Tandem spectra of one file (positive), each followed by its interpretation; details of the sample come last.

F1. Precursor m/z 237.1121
209.1171	100 = C12H17O3+
121.1013	25 = C9H13+
191.1064	22 = C12H15O2+
107.0856	22 = C8H11+
153.0551	21 = C8H9O3+
111.0439	20 = C6H7O2+
163.1118	19 = C11H15O+
159.1170	18 = C12H15+
177.1276	18
145.1016	17 = C11H13+
237.1114	15 = precursor
161.1325	15
181.1223	15 = C11H17O2+
135.1168	14 = C10H15+
95.0855	14 = C7H11+
149.0962	14 = C10H13O+
205.1227	13
93.0699	13 = C7H9+
81.0700	12 = C6H9+
181.0493	12 = C9H9O4+
125.0596	11 = C7H9O2+
109.1010	11 = C8H13+
The ion is C13H17O4+. Retention time: 607 s.

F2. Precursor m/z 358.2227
249.1484	100 = C15H21O3+
217.1226	97
189.1270	80 = C13H17O+
147.1168	71 = C11H15+
175.1116	67 = C12H15O+
291.1947	64
171.1168	62 = C13H15+
277.1438	51 = C16H21O4+
165.1275	48 = C11H17O+
157.1013	45 = C12H13+
231.1376	36 = C15H19O2+
199.1116	32
309.1710	32
186.1491	26 = C10H20NO2+
161.1327	25 = C12H17+
119.0854	25 = C9H11+
207.1383	23 = C13H19O2+
133.1012	23 = C10H13+
235.1317	23
105.0699	22 = C8H9+
163.0754	21 = C10H11O2+
121.0646	21 = C8H9O+
The ion is C18H32NO6+. Retention time: 603 s.

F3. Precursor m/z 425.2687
159.0805	100 = C11H11O+
105.0700	89 = C8H9+
119.0855	85 = C9H11+
135.0803	83 = C9H11O+
109.1012	82 = C8H13+
95.0491	61 = C6H7O+
81.0700	57 = C6H9+
143.0854	56 = C11H11+
157.1010	55 = C12H13+
145.1010	54 = C11H13+
95.0856	53 = C7H11+
227.1430	47 = C16H19O+
107.0854	41 = C8H11+
93.0699	40 = C7H9+
133.1011	37 = C10H13+
121.1011	36 = C9H13+
131.0855	33 = C10H11+
255.1379	33 = C17H19O2+
173.0959	32 = C12H13O+
109.0645	32 = C7H9O+
91.0541	32 = C7H7+
147.0801	32 = C10H11O+
C27H37O4+; most likely C27H36O4 as [M+H]+. No structure assigned. Class: Prenol lipids. Retention time: 611 s.
Structure candidates for C27H36O4 [M+H]+, most likely first: 0.40 Apo-10a(2)-fucoxanthinal, CC(C=CC=O)=CC=CC=C(C)C=CC=C(C)C(=O)CC12OC1(C)CC(O)CC2(C)C; 0.05 CC(C=CC=O)=CC=CC=C(C)C=CC=C(C)C(=O)CC(=O)C1(C)CC(O)CC1(C)C (in silico); 0.55 none of these

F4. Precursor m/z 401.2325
401.2342	100 = precursor
107.0856	57 = C8H11+
135.0805	56 = C9H11O+
105.0699	27 = C8H9+
151.0752	24 = C9H11O2+
133.1012	22 = C10H13+
169.0864	20 = C9H13O3+
109.0650	19 = C7H9O+
121.0647	19 = C8H9O+
95.0856	18 = C7H11+
131.0854	18 = C10H11+
93.0701	17 = C7H9+
157.1017	17 = C12H13+
119.0855	17 = C9H11+
91.0542	17 = C7H7+
149.0962	17 = C10H13O+
81.0701	16 = C6H9+
123.0805	15 = C8H11O+
159.1173	14 = C12H15+
109.1011	14 = C8H13+
89.0599	14
369.2071	13 = C23H29O4+
The ion is C24H33O5+. Retention time: 600 s.

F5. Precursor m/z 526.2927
385.2741	100 = C25H37O3+
93.0700	19 = C7H9+
91.0541	18 = C7H7+
79.0544	17 = C6H7+
95.0855	15 = C7H11+
107.0855	15 = C8H11+
81.0701	14 = C6H9+
131.0854	14 = C10H11+
119.0856	14 = C9H11+
105.0699	14 = C8H9+
133.1013	12 = C10H13+
145.1015	11 = C11H13+
117.0697	9 = C9H9+
109.1012	9 = C8H13+
159.1168	8 = C12H15+
95.0492	8 = C6H7O+
121.1013	8 = C9H13+
135.0805	8 = C9H11O+
147.1167	8 = C11H15+
109.0648	8 = C7H9O+
123.0806	6 = C8H11O+
143.0858	6 = C11H11+
[M+H]+ of LPE 22:6, C27H44NO7P (rule-based lipid annotation). Double-bond position and branching are not determined. Retention time: 595 s.

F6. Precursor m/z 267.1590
193.1223	100 = C12H17O2+
267.1584	32 = precursor
151.0754	14 = C9H11O2+
235.1329	11 = C14H19O3+
179.1431	10 = C12H19O+
109.0648	8 = C7H9O+
207.1377	7 = C13H19O2+
165.1275	5 = C11H17O+
85.0649	4
123.0804	4
123.1167	3
95.0855	3
147.1169	3
183.1018	3
189.1273	2
161.1324	2
C15H23O4+; most likely C15H22O4 as [M+H]+. No structure assigned. Retention time: 607 s.

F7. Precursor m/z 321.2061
321.2055	100 = precursor
165.0910	74 = C10H13O2+
155.1066	59 = C9H15O2+
219.1380	47 = C14H19O2+
99.0440	26 = C5H7O2+
289.1792	22 = C18H25O3+
263.1639	21 = C16H23O3+
113.0963	20 = C7H13O+
191.1429	19 = C13H19O+
95.0856	16 = C7H11+
109.1011	16 = C8H13+
119.0855	15 = C9H11+
97.0648	14 = C6H9O+
271.1685	14 = C18H23O2+
133.1011	14 = C10H13+
189.1276	14 = C13H17O+
163.1116	13 = C11H15O+
109.0648	13 = C7H9O+
121.1011	13 = C9H13+
303.1950	13 = C19H27O3+
187.1121	13 = C13H15O+
173.1322	13 = C13H17+
C19H29O4+; most likely C19H28O4 as [M+H]+. No structure assigned. Retention time: 604 s.

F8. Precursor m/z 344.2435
162.0761	100 = C6H12NO4+
130.0499	64 = C5H8NO3+
116.0706	59 = C5H10NO2+
84.0445	28 = C4H6NO+
144.0655	20 = C6H10NO3+
98.0600	16 = C5H8NO+
145.0495	7 = C6H9O4+
95.0855	5 = C7H11+
109.1012	4 = C8H13+
183.1743	4
85.1012	3
344.2432	3 = precursor
81.0700	2
C18H34NO5+; most likely C18H33NO5 as [M+H]+. No structure assigned. Class: Carboxylic acids and derivatives. Retention time: 609 s.

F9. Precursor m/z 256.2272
95.0855	100 = C7H11+
97.1012	89 = C7H13+
203.1795	89 = C15H23+
121.1011	80 = C9H13+
81.0702	77 = C6H9+
83.0854	67 = C6H11+
109.1012	63 = C8H13+
256.2272	56 = precursor
221.1901	47 = C15H25O+
111.1168	41 = C8H15+
147.1167	38
93.0697	34 = C7H9+
133.1009	22 = C10H13+
139.1112	18 = C9H15O+
123.1166	17 = C9H15+
161.1326	16 = C12H17+
107.0858	16 = C8H11+
119.0851	16 = C9H11+
105.0700	15 = C8H9+
135.1169	14 = C10H15+
89.0597	13
123.0805	13 = C8H11O+
The ion is C15H30NO2+. Retention time: 610 s.

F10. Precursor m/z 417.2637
107.0856	100 = C8H11+
119.0857	87 = C9H11+
95.0854	77 = C7H11+
145.1015	73 = C11H13+
417.2664	72 = precursor
109.1011	71 = C8H13+
133.1011	67 = C10H13+
121.1015	66 = C9H13+
81.0699	60 = C6H9+
135.0806	58 = C9H11O+
147.0806	57 = C10H11O+
121.0650	57 = C8H9O+
93.0700	57 = C7H9+
149.0961	55 = C10H13O+
171.1164	54 = C13H15+
385.2004	53
157.1013	53 = C12H13+
385.1562	48
137.0958	48 = C9H13O+
123.0803	48 = C8H11O+
105.0697	48 = C8H9+
399.2108	47
The ion is C25H37O5+. Retention time: 607 s.

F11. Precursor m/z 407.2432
357.2064	100 = C22H29O4+
301.1796	48 = C19H25O3+
329.2111	33 = C21H29O3+
287.1276	33
339.1953	14 = C22H27O3+
375.2187	14
231.1013	11 = C14H15O3+
107.0854	10 = C8H11+
203.1066	10 = C13H15O2+
311.2002	10 = C21H27O2+
157.1010	10 = C12H13+
95.0856	9 = C7H11+
145.1012	9 = C11H13+
213.1275	9 = C15H17O+
133.1013	8 = C10H13+
259.1327	8 = C16H19O3+
119.0856	8 = C9H11+
81.0699	8 = C6H9+
121.1012	8 = C9H13+
175.1123	8 = C12H15O+
121.0649	8 = C8H9O+
241.1221	8
C23H35O6+; most likely C23H34O6 as [M+H]+. No structure assigned. Retention time: 596 s.

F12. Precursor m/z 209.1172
209.1172	100 = precursor
149.0961	43 = C10H13O+
153.0545	26 = C8H9O3+
181.1224	26 = C11H17O2+
191.1068	25 = C12H15O2+
111.0440	25 = C6H7O2+
107.0855	23 = C8H11+
135.0804	22 = C9H11O+
135.1167	22 = C10H15+
121.1012	18 = C9H13+
163.1118	17 = C11H15O+
93.0700	17 = C7H9+
95.0855	15 = C7H11+
149.1324	15
125.0600	14 = C7H9O2+
83.0491	13 = C5H7O+
165.1273	12 = C11H17O+
133.1011	12 = C10H13+
81.0701	11 = C6H9+
95.0490	11 = C6H7O+
177.0908	11 = C11H13O2+
109.1010	10 = C8H13+
The ion is C12H17O3+. Retention time: 606 s.

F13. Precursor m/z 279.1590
247.1329	100 = C15H19O3+
279.1592	92 = precursor
205.1224	71 = C13H17O2+
219.1383	54 = C14H19O2+
187.1118	50 = C13H15O+
173.0961	43 = C12H13O+
159.1169	42 = C12H15+
145.1013	39 = C11H13+
191.1068	35 = C12H15O2+
149.0961	34 = C10H13O+
247.1689	33
215.1070	27 = C14H15O2+
95.0855	27 = C7H11+
119.0857	25 = C9H11+
107.0856	22 = C8H11+
81.0700	22 = C6H9+
131.0854	22 = C10H11+
121.1013	21 = C9H13+
109.1013	20 = C8H13+
261.1850	20
135.0805	20 = C9H11O+
105.0697	19 = C8H9+
The ion is C16H23O4+. Retention time: 601 s.

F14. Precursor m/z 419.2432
135.0804	100 = C9H11O+
109.0648	29 = C7H9O+
107.0855	28 = C8H11+
149.0962	28 = C10H13O+
169.0861	21 = C9H13O3+
151.0754	14 = C9H11O2+
419.2489	9
401.2316	9 = C24H33O5+
123.0804	8 = C8H11O+
125.0598	6 = C7H9O2+
105.0699	6 = C8H9+
91.0543	6 = C7H7+
93.0699	6 = C7H9+
293.1371	6
131.0856	5 = C10H11+
79.0544	5 = C6H7+
177.0911	5 = C11H13O2+
95.0490	5 = C6H7O+
95.0856	5 = C7H11+
195.1016	5 = C11H15O3+
119.0856	4 = C9H11+
251.1259	4
The ion is C24H35O6+. Retention time: 599 s.

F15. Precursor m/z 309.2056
81.0700	100 = C6H9+
259.1690	40 = C17H23O2+
115.0753	38 = C6H11O2+
291.1953	33 = C18H27O3+
277.1792	23 = C17H25O3+
107.0854	23 = C8H11+
193.1218	19 = C12H17O2+
119.0856	19 = C9H11+
133.1011	18 = C10H13+
93.0700	17 = C7H9+
95.0855	16 = C7H11+
231.1738	16 = C16H23O+
121.1012	16 = C9H13+
213.1638	16 = C16H21+
147.1167	14 = C11H15+
161.0959	14 = C11H13O+
199.1482	14 = C15H19+
175.1119	14 = C12H15O+
241.1590	14 = C17H21O+
273.1849	13 = C18H25O2+
157.1013	13 = C12H13+
105.0698	12 = C8H9+
The ion is C18H29O4+. Retention time: 608 s.

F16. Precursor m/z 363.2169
363.2166	100 = precursor
331.1898	73 = C20H27O4+
285.1844	71 = C19H25O2+
313.1796	62 = C20H25O3+
271.1689	54 = C18H23O2+
345.2061	50 = C21H29O4+
107.0855	46 = C8H11+
119.0856	44 = C9H11+
159.1169	44 = C12H15+
109.1012	43 = C8H13+
95.0856	43 = C7H11+
171.1170	42 = C13H15+
145.1011	40 = C11H13+
135.0806	38 = C9H11O+
93.0699	38 = C7H9+
105.0698	37 = C8H9+
157.1011	37 = C12H13+
175.1117	37 = C12H15O+
133.1011	36 = C10H13+
253.1587	35 = C18H21O+
183.1165	35 = C14H15+
173.1326	34 = C13H17+
C21H31O5+; most likely C21H30O5 as [M+H]+. No structure assigned. Retention time: 599 s.

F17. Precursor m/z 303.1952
121.1012	100 = C9H13+
303.1950	66 = precursor
257.1898	42 = C18H25O+
275.2002	37 = C18H27O2+
191.1067	34 = C12H15O2+
243.1744	32 = C17H23O+
271.1689	27 = C18H23O2+
173.0962	26 = C12H13O+
285.1843	25 = C19H25O2+
163.1118	23 = C11H15O+
171.1168	23 = C13H15+
203.1430	18 = C14H19O+
229.1588	16 = C16H21O+
183.1165	16 = C14H15+
225.1636	15 = C17H21+
119.0856	15 = C9H11+
149.0961	14 = C10H13O+
147.1168	14 = C11H15+
271.1329	14
243.1378	13 = C16H19O2+
201.1274	13 = C14H17O+
131.0854	13 = C10H11+
The ion is C19H27O3+. Retention time: 608 s.

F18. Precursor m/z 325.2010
209.1171	100 = C12H17O3+
237.1119	73 = C13H17O4+
269.1378	14 = C14H21O5+
153.0545	10 = C8H9O3+
111.0439	6 = C6H7O2+
191.1065	6 = C12H15O2+
181.0493	5 = C9H9O4+
293.1740	5 = C17H25O4+
181.1221	3
115.0388	3
219.1014	3
325.2007	3 = precursor
251.1272	2
Best ion formula, uncertain: C18H29O5+. Retention time: 604 s.

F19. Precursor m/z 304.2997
304.2995	100 = precursor
91.0543	43 = C7H7+
212.2373	24 = C14H30N+
121.1014	2
122.1045	1
258.1935	1
276.2025	1
Benzododecinium, CCCCCCCCCCCC[N+](C)(C)Cc1ccccc1 or a close isomer (C21H38N, [M]+). Class: Benzene and substituted derivatives. Retention time: 609 s.
Structure candidates for C21H38N [M]+, most likely first: 0.96 Benzododecinium, CCCCCCCCCCCC[N+](C)(C)Cc1ccccc1; 0.04 none of these

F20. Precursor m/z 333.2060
333.2064	100 = precursor
315.1953	63 = C20H27O3+
301.1795	56 = C19H25O3+
283.1686	43 = C19H23O2+
273.1844	41 = C18H25O2+
173.1324	41 = C13H17+
157.1014	36 = C12H13+
119.0853	33 = C9H11+
287.2001	32 = C19H27O2+
107.0855	31 = C8H11+
81.0700	31 = C6H9+
159.1169	31 = C12H15+
95.0856	31 = C7H11+
145.1013	31 = C11H13+
171.1170	31 = C13H15+
105.0698	28 = C8H9+
255.1740	28 = C18H23O+
133.1012	27 = C10H13+
301.1426	26
199.1485	26 = C15H19+
185.1321	25 = C14H17+
121.1011	25 = C9H13+
The ion is C20H29O4+. Retention time: 605 s.

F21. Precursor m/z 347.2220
329.2114	100 = C21H29O3+
347.2219	87 = precursor
81.0700	77 = C6H9+
95.0855	76 = C7H11+
83.0492	68 = C5H7O+
121.1013	66 = C9H13+
107.0857	64 = C8H11+
315.1952	63 = C20H27O3+
315.1586	63
287.1642	58 = C18H23O3+
171.1169	58 = C13H15+
157.1013	57 = C12H13+
145.1012	56 = C11H13+
297.1848	54 = C20H25O2+
119.0855	53 = C9H11+
109.1011	53 = C8H13+
93.0699	50 = C7H9+
133.1010	50 = C10H13+
329.1746	50
159.1170	49 = C12H15+
269.1544	48 = C18H21O2+
255.1378	47
The ion is C21H31O4+. Retention time: 596 s.

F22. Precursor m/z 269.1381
209.1172	100 = C12H17O3+
237.1121	42 = C13H17O4+
153.0546	12 = C8H9O3+
191.1066	8 = C12H15O2+
111.0440	8 = C6H7O2+
213.1119	7 = C11H17O4+
181.0497	5 = C9H9O4+
181.1221	5 = C11H17O2+
115.0389	5 = C5H7O3+
181.0858	5 = C10H13O3+
163.1118	3
219.1017	3
269.1395	3 = precursor
125.0234	2
125.0595	2
251.1265	2
The ion is C14H21O5+. Retention time: 606 s.

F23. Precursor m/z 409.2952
95.0855	100 = C7H11+
107.0856	93 = C8H11+
121.1013	89 = C9H13+
109.1013	84 = C8H13+
81.0700	83 = C6H9+
93.0699	59 = C7H9+
177.1641	56 = C13H21+
119.0855	55 = C9H11+
133.1013	52 = C10H13+
151.1486	50 = C11H19+
157.1015	48 = C12H13+
135.1170	47 = C10H15+
105.0700	47 = C8H9+
195.1742	45 = C13H23O+
147.1173	40 = C11H15+
161.0963	40 = C11H13O+
145.1016	39 = C11H13+
99.0807	39 = C6H11O+
159.1169	39 = C12H15+
171.1160	38 = C13H15+
125.0962	38 = C8H13O+
173.0959	37 = C12H13O+
C24H41O5+; most likely C24H40O5 as [M+H]+. No structure assigned. Retention time: 596 s.

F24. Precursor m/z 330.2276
144.0655	100 = C6H10NO3+
176.0918	62 = C7H14NO4+
116.0706	57 = C5H10NO2+
84.0445	30 = C4H6NO+
158.0812	30 = C7H12NO3+
98.0601	27 = C5H8NO+
159.0653	7 = C7H11O4+
95.0855	7 = C7H11+
81.0700	7 = C6H9+
270.2068	5
175.1482	4
155.1432	4 = C10H19O+
85.1013	4 = C6H13+
298.2037	4
93.0698	4
255.1738	4
121.1012	3
112.0757	3 = C6H10NO+
140.0702	3
133.1012	3
107.0854	2
119.0857	2
Level 3: related to the [M+H]+ ion of aminoadipic-acid-C10:0, CCCCCCCCCC(=O)NC(CCCC(=O)O)C(=O)O, with +CH2 (+14.0157 Da). So [M+H]+ of C17H31NO5. Treat the relationship as a lead only. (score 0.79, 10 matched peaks). Retention time: 602 s.

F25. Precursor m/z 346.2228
265.1432	100 = C15H21O4+
283.1537	98 = C15H23O5+
297.1693	70 = C16H25O5+
205.1224	48
233.1172	32 = C14H17O3+
187.1117	23 = C13H15O+
237.1485	20 = C14H21O3+
121.0648	19 = C8H9O+
163.1118	16 = C11H15O+
159.1169	14 = C12H15+
177.1275	11 = C12H17O+
315.1798	8 = C16H27O6+
145.1011	8 = C11H13+
95.0855	7 = C7H11+
81.0700	7 = C6H9+
135.1168	7 = C10H15+
169.1013	6 = C13H13+
159.0652	5 = C7H11O4+
99.0804	5 = C6H11O+
133.0647	5 = C9H9O+
93.0699	5 = C7H9+
149.1327	5 = C11H17+
C17H32NO6+; most likely C17H28O6 as [M+NH4]+. No structure assigned. Retention time: 602 s.

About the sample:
Source given for the study: environmental samples
Instrument: Q Exactive
Run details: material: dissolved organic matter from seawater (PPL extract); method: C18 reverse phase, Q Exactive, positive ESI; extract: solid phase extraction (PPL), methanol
Dataset: Lab ETNP 2017 and 2018
Tags: DOM, marine metabolomes
Repository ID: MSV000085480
